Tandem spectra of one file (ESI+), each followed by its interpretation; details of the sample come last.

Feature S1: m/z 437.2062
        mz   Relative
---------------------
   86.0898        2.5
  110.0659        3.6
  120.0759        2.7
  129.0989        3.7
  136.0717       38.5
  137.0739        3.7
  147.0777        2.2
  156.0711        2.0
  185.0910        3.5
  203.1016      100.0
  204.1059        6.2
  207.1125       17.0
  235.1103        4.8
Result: Ion C20H29N4O7+, likely [M+H]+ of C20H28N4O7; structure open. Class: Polypeptides. Confidence 0.93. Eluted at 37 s.
Chance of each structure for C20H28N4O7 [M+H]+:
CC(N)C(=O)NC(Cc1ccc(O)cc1)C(=O)N1CCCC1C(=O)NC(CO)C(=O)O (in silico): 21%
other: 79%
Peak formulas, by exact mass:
235.1103 C17H15O+
207.1125 C11H15N2O2+
203.1016 C8H15N2O4+
136.0717 C3H10N3O3+

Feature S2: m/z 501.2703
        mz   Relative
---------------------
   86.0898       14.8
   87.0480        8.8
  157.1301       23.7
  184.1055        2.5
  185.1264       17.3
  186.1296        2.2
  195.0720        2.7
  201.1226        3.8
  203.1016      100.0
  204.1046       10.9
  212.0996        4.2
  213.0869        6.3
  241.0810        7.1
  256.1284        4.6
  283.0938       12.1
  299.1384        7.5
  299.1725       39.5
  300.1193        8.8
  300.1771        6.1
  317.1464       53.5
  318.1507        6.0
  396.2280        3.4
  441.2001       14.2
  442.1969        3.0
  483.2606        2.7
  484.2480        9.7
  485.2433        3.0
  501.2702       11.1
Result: Ion C21H37N6O8+, likely [M+H]+ of C21H36N6O8; structure open. Confidence 0.98. Eluted at 36 s.
Peak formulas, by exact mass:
501.2702 C21H37N6O8+ (precursor)
441.2001 C19H29N4O8+ loss of C2H8N2
300.1193 C12H18N3O6+
283.0938 C12H15N2O6+
256.1284 C11H18N3O4+
203.1016 C8H15N2O4+

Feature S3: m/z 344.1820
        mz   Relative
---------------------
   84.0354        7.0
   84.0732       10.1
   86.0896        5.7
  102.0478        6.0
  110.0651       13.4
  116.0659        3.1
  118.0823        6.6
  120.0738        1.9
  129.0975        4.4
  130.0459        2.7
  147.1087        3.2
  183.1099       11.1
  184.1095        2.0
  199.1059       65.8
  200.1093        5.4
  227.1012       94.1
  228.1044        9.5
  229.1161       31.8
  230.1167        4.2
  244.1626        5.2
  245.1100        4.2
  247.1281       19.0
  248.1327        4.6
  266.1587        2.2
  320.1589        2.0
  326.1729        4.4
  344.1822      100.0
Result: Ion C15H26N3O6+, likely [M+H]+ of C15H25N3O6; structure open. Confidence 0.97. Eluted at 39 s.
Chance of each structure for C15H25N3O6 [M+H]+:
Pro-Glu-Val, CC(C)C(NC(=O)C(CCC(=O)O)NC(=O)C1CCCN1)C(=O)O: 10%
other: 90%
Peak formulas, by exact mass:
344.1822 C15H26N3O6+ (precursor)
247.1281 C10H19N2O5+ loss of C5H7NO
229.1161 C10H17N2O4+ loss of C5H9NO2
227.1012 C10H15N2O4+ loss of C5H11NO2
199.1059 C9H15N2O3+ loss of C6H11NO3

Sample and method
Source given for the study: Homo sapiens
Acquired on: maXis
Preparation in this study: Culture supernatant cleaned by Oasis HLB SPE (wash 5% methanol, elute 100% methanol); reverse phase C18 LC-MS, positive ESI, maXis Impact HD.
Sample: material: culture supernatant; method: C18 reverse phase, positive ESI, maXis Impact HD; medium: tryptic soy broth; setting: aerobic; extract: SPE, 100% methanol elution; strain: Ralstonia sp. 5 2 56FAA
Title: HMP cultures full set
Repository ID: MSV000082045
